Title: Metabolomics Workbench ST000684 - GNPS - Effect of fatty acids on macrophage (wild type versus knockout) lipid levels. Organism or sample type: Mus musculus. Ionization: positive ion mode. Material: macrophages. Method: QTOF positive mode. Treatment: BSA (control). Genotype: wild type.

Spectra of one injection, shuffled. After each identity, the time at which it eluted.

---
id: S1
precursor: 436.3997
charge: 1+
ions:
  131.069: 4
  149.024: 17
  167.090: 3
  279.159: 4
  365.314: 7
  383.327: 7
  391.283: 23
  401.351: 9
  419.371: 100  # C24H51O5+ (NH3 lost)
  436.395: 19  # precursor
Assignment: Likely formula C24H50O5 ([M+NH4]+, ion C24H54NO5+). It comes off at 3.9 min.
Possible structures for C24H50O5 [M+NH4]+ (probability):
CC(C)CCCCCCCCCCCCCCCOCC(O)COCC(O)CO, p=27%
3-(2-hydroxy-3-octadecoxypropoxy)propane-1,2-diol, CCCCCCCCCCCCCCCCCCOCC(O)COCC(O)CO, p=26%
CCCCCCC(C)CCCCCCCCCCOCC(O)COCC(O)CO, p=5%
CC(C)CCCCCCCCCCCCCCCOC(CO)COCC(O)CO, p=4%
2-[2-[2-(2-hexadecoxyethoxy)ethoxy]ethoxy]ethanol, CCCCCCCCCCCCCCCCOCCOCCOCCOCCO, p=3%
none of these, p=35%

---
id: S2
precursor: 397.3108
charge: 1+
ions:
  109.101: 2  # C8H13+
  119.084: 2
  131.085: 2  # C10H11+
  133.102: 2  # C10H13+
  145.100: 2
  147.115: 2
  155.084: 2
  157.100: 4  # C12H13+
  159.117: 2  # C12H15+
  175.111: 2  # C12H15O+
  191.180: 2  # C14H23+
  197.135: 2
  209.130: 2
  227.142: 3  # C16H19O+ (C11H22O lost)
  279.212: 2  # C21H27+ (C6H14O2 lost)
  297.224: 2
  337.290: 2  # C25H37+ (C2H4O2 lost)
  351.304: 3  # C26H39+ (CH2O2 lost)
  361.286: 11
  369.314: 3  # C26H41O+ (CO lost)
  379.299: 39  # C27H39O+ (H2O lost)
  397.310: 100  # precursor
Assignment: Ion formula C27H41O2+; adduct and structure open. It comes off at 2.7 min.

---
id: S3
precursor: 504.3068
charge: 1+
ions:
  341.305: 9  # C21H41O3+ (C2H7NNaO4P lost)
  443.252: 13  # C21H41NaO6P+ (C2H7NO lost)
  461.263: 58  # C21H43NaO7P+ (C2H5N lost)
  504.306: 100  # precursor
Assignment: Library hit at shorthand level: LPE 18:0 | C23H48NO7P | [M+Na]+. It comes off at 2.5 min.

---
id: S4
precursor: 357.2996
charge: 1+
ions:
  57.073: 2
  69.071: 2
  81.071: 3
  83.088: 3
  93.073: 2
  95.087: 4
  97.102: 2
  109.103: 3
  121.101: 7  # C9H13+
  135.117: 8  # C10H15+
  149.132: 4  # C11H17+
  247.240: 26  # C18H31+ (C3H10O4 lost)
  265.251: 54  # C18H33O+ (C3H8O3 lost)
  283.262: 10  # C18H35O2+ (C3H6O2 lost)
  339.291: 69  # C21H39O3+ (H2O lost)
  340.296: 3
  340.336: 3
  341.089: 6
  357.301: 100  # precursor
Assignment: [M+H]+ of MG 18:1, C21H40O4. It comes off at 2.8 min.

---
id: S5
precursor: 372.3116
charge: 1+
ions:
  59.064: 11
  67.057: 7
  81.070: 6  # C6H9+
  95.087: 10  # C7H11+
  109.101: 7  # C8H13+
  135.116: 8  # C10H15+
  149.132: 7  # C11H17+
  161.130: 6
  163.148: 10  # C12H19+
  175.149: 6  # C13H19+ (C8H23NO4 lost)
  179.178: 6
  245.227: 46  # C18H29+ (C3H13NO4 lost)
  263.238: 79  # C18H31O+ (C3H11NO3 lost)
  301.293: 6
  312.334: 8
  319.302: 6
  323.262: 11
  337.274: 100  # C21H37O3+ (H2O + NH3 lost)
  355.112: 24
  355.282: 81  # C21H39O4+ (NH3 lost)
  355.319: 17
  372.310: 55  # precursor
Assignment: [M+NH4]+ of MG 18:2, C21H38O4. It comes off at 2.2 min.

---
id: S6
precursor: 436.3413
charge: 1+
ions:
  71.086: 2
  113.131: 1
  121.030: 2
  149.023: 32  # C8H5O3+
  167.036: 7
  217.055: 2
  261.149: 4
  279.160: 8  # C16H23O4+ (C10H23N lost)
  365.319: 3
  377.134: 6
  391.285: 41  # C24H39O4+ (C2H7N lost)
  395.091: 3
  395.116: 2
  401.290: 1
  401.336: 4
  401.359: 1
  419.320: 2
  419.362: 3
  419.382: 3
  436.342: 100  # precursor
Assignment: Likely formula C26H42O4 ([M+NH4]+, ion C26H46NO4+). Class: Benzene and substituted derivatives. It comes off at 3.7 min.

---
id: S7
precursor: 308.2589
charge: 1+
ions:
  67.055: 7  # C5H7+
  84.079: 4
  95.089: 9
  97.063: 4
  102.127: 3
  151.099: 12  # C9H13NO+•
  152.115: 3
  161.095: 5  # C11H13O+ (C8H21NO lost)
  181.088: 4
  183.163: 4
  207.111: 4
  248.024: 9
  248.139: 8
  250.151: 4
  273.126: 15
  273.211: 9
  280.263: 100  # C18H34NO+ (CO lost)
  290.298: 3
  291.182: 11
  291.221: 4
  291.250: 34
  308.256: 57  # precursor
Assignment: Ion formula C19H34NO2+; adduct and structure open. It comes off at 3.5 min.
Possible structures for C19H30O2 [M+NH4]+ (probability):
Dihydrotestosterone, CC12CCC3C(CCC4CC(=O)CCC43C)C1CCC2O, p=26%
androst-5-en-3beta,17beta-diol, CC12CCC(O)CC1=CCC1C2CCC2(C)C(O)CCC12, p=4%
none of these, p=70%

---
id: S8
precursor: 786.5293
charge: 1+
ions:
  184.072: 29  # C5H15NO4P+
  203.181: 4
  269.229: 4
  311.258: 100  # C19H35O3+
  335.253: 4
  337.274: 4
  361.273: 81  # C23H37O3+
  483.240: 3
  509.466: 4
  597.494: 8
  601.508: 9
  603.499: 6  # C38H67O5+ (C4H10NO5P lost)
  645.487: 4
  645.546: 5  # C41H73O5+ (CH4NO5P lost)
  725.448: 3
  727.415: 6
  727.464: 4
  733.478: 4
  751.453: 5
  751.498: 16
  768.550: 32
  769.502: 47  # C42H74O10P+ (NH3 lost)
Assignment: Ion formula C42H77NO10P+; adduct and structure open. Class: Glycerophospholipids. It comes off at 4.6 min.

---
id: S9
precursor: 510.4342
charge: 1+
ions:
  88.113: 2
  89.061: 4
  133.087: 4
  177.111: 4
  283.173: 6  # C12H27O7+
  299.289: 2
  409.265: 4
  493.412: 58  # C27H57O7+ (NH3 lost)
  510.437: 100  # precursor
Assignment: Likely formula C27H56O7 ([M+NH4]+, ion C27H60NO7+). Class: Organooxygen compounds. It comes off at 3.0 min.
Possible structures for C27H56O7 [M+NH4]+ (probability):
CCCCCCCCCCCCCCCOCCOCCOCCOCCOCCOCCO, p=51%
none of these, p=49%

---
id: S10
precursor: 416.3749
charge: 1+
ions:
  101.061: 9  # C5H9O2+
  111.044: 22  # C6H7O2+
  129.054: 32  # C6H9O3+
  381.335: 87  # C24H45O3+ (H2O + NH3 lost)
  399.345: 100  # C24H47O4+ (NH3 lost)
Assignment: Likely formula C24H46O4 ([M+NH4]+, ion C24H50NO4+). It comes off at 3.9 min.

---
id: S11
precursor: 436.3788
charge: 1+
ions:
  149.023: 57
  157.100: 4
  167.032: 11
  175.111: 3  # C12H15O+
  185.131: 3
  261.040: 4
  261.147: 5
  279.159: 10
  355.336: 5  # C26H43+ (CH7NO3 lost)
  365.319: 51  # C27H41+ (H9NO3 lost)
  377.127: 10
  383.330: 87  # C27H43O+ (2 H2O + NH3 lost)
  391.284: 71
  401.340: 78  # C27H45O2+ (H2O + NH3 lost)
  419.354: 100  # C27H47O3+ (NH3 lost)
Assignment: C27H46O3, [M+NH4]+: cholestan-6-oxo-3,5-diol (LMST01010126) or an isomer (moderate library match). CC(C)CCCC(C)C1CCC2C3CC(=O)C4(O)CC(O)CCC4(C)C3CCC12C. It comes off at 3.6 min.

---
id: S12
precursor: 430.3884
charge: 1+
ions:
  98.097: 1  # C6H12N+
  156.138: 3  # C9H18NO+
  157.087: 1  # C8H13O3+
  171.103: 1
  174.149: 11  # C9H20NO2+
  297.279: 12  # C19H37O2+ (C6H15NO2 lost)
  377.345: 1
  395.353: 4  # C25H47O3+ (H2O + NH3 lost)
  412.372: 1
  413.361: 6  # C25H49O4+ (NH3 lost)
  430.389: 100  # precursor
Assignment: Ion formula C25H52NO4+; adduct and structure open. Class: Fatty Acyls. It comes off at 4.1 min.

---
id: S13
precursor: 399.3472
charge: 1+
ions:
  55.056: 5
  83.050: 6  # C5H7O+
  88.110: 7
  95.089: 4
  101.058: 12
  109.061: 6
  111.045: 27  # C6H7O2+
  129.054: 31  # C6H9O3+
  131.082: 5
  145.103: 5
  175.014: 10
  199.073: 16
  247.237: 6
  261.265: 8
  275.239: 11
  299.161: 22
  338.957: 14
  339.356: 7
  353.329: 8
  354.339: 7
  363.301: 5
  381.335: 100  # C24H45O3+ (H2O lost)
Assignment: Likely formula C24H46O4 ([M+H]+, ion C24H47O4+). It comes off at 3.9 min.
Possible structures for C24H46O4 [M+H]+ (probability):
6-octadecoxy-6-oxohexanoic acid, CCCCCCCCCCCCCCCCCCOC(=O)CCCCC(=O)O, p=18%
6-(16-methylheptadecoxy)-6-oxohexanoic acid, CC(C)CCCCCCCCCCCCCCCOC(=O)CCCCC(=O)O, p=11%
bis(7-methyloctyl) hexanedioate, CC(C)CCCCCCOC(=O)CCCCC(=O)OCCCCCCC(C)C, p=4%
none of these, p=67%

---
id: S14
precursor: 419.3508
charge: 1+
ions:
  59.062: 4
  71.086: 3  # C5H11+
  97.104: 2
  133.108: 3
  149.023: 14
  161.130: 5
  173.133: 3  # C13H17+
  184.075: 3
  205.199: 4
  247.244: 4
  271.205: 3
  275.163: 3
  293.176: 4
  336.203: 3
  339.303: 3  # C25H39+ (C2H8O3 lost)
  365.322: 35  # C27H41+ (3 H2O lost)
  382.120: 3
  383.329: 36  # C27H43O+ (2 H2O lost)
  384.321: 4
  401.339: 38  # C27H45O2+ (H2O lost)
  402.308: 4
  419.354: 100  # precursor
Assignment: Likely formula C27H46O3 ([M+H]+, ion C27H47O3+). Class: Steroids and steroid derivatives. It comes off at 3.6 min.
Possible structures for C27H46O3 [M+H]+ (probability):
cholestan-6-oxo-3,5-diol (LMST01010126), CC(C)CCCC(C)C1CCC2C3CC(=O)C4(O)CC(O)CCC4(C)C3CCC12C, p=21%
7alpha,25-dihydroxycholesterol, CC(CCCC(C)(C)O)C1CCC2C3C(O)C=C4CC(O)CCC4(C)C3CCC12C, p=8%
CC(C)CCCC(C)C1CCC2C3CC(O)C4(O)C(=O)CCCC4(C)C3CCC12C, p=4%
CC(C)CCCC(C)C1CC=C2C3C(O)C(O)C4CC(O)CCC4(C)C3CCC21C, p=3%
none of these, p=64%

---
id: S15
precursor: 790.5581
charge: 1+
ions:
  184.073: 12
  605.553: 7  # C39H73O4+ (C3H8NO6P lost)
  650.439: 1  # C33H65NO9P+ (C9H16O lost)
  690.453: 1
  690.479: 1
  754.546: 1
  772.547: 11  # C42H79NO9P+ (H2O lost)
  790.559: 100  # precursor
Assignment: Level 3: PS 36:1 | C42H80NO10P | [M+H]+. Only the total of carbons and double bonds is known. It comes off at 3.5 min.

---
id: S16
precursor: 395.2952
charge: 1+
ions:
  157.104: 1
  171.081: 2  # C12H11O+
  171.114: 5
  181.101: 1  # C14H13+
  183.116: 4  # C14H15+
  195.119: 3
  197.132: 4  # C15H17+ (C12H22O2 lost)
  223.143: 2
  225.126: 2  # C16H17O+ (C11H22O lost)
  237.164: 2  # C18H21+ (C9H18O2 lost)
  251.175: 3
  253.195: 2  # C19H25+ (C8H14O2 lost)
  265.162: 2
  293.189: 3  # C21H25O+ (C6H14O lost)
  322.312: 2
  335.274: 12  # C25H35+ (C2H4O2 lost)
  349.288: 2  # C26H37+ (CH2O2 lost)
  359.274: 2  # C27H35+ (2 H2O lost)
  377.286: 19  # C27H37O+ (H2O lost)
  378.264: 2
  378.337: 3
  395.296: 100  # precursor
Assignment: Ion formula C27H39O2+; adduct and structure open. It comes off at 2.5 min.

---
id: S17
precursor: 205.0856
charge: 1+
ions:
  65.040: 5
  121.027: 8  # C7H5O2+ (C5H8O lost)
  149.023: 100  # C8H5O3+ (C4H8 lost)
Assignment: Ion formula C12H13O3+; adduct and structure open. Class: Benzene and substituted derivatives. It comes off at 2.2 min.

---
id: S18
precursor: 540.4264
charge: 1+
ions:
  131.085: 2
  149.096: 4  # C10H13O+
  165.092: 13  # C10H13O2+
  189.090: 5  # C12H13O2+
  191.107: 27  # C12H15O2+
  193.087: 2
  207.103: 5  # C12H15O3+
  209.116: 5  # C12H17O3+
  211.096: 8  # C11H15O4+
  217.088: 3
  235.099: 9
  253.106: 40  # C13H17O5+
  271.119: 10  # C13H19O6+
  461.388: 4
  505.381: 3
  505.402: 3
  505.462: 2
  522.428: 2
  523.401: 69  # C31H55O6+ (NH3 lost)
  540.426: 100  # precursor
Assignment: Best ion formula, uncertain: C31H58NO6+. It comes off at 3.4 min.

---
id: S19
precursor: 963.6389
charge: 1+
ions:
  341.304: 9  # C21H41O3+
  464.313: 11
  482.324: 57
  963.642: 100  # precursor
Assignment: Ion formula C46H97N2O14P2+; adduct and structure open. It comes off at 2.5 min.

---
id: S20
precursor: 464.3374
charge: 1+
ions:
  95.086: 4  # C7H11+
  257.223: 3
  292.301: 3
  303.232: 100  # C20H31O2+ (C7H15NO3 lost)
  320.261: 7
  321.243: 26  # C20H33O3+ (C7H13NO2 lost)
  447.309: 6  # C27H43O5+ (NH3 lost)
Assignment: Ion formula C27H46NO5+; adduct and structure open. It comes off at 2.3 min.
Possible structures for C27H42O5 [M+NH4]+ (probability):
CC(C)CCCC(C)C1CCC2C(=CC(=O)OC3(C)CCC(O)CC3=O)C(=O)CCC21C, p=18%
none of these, p=82%
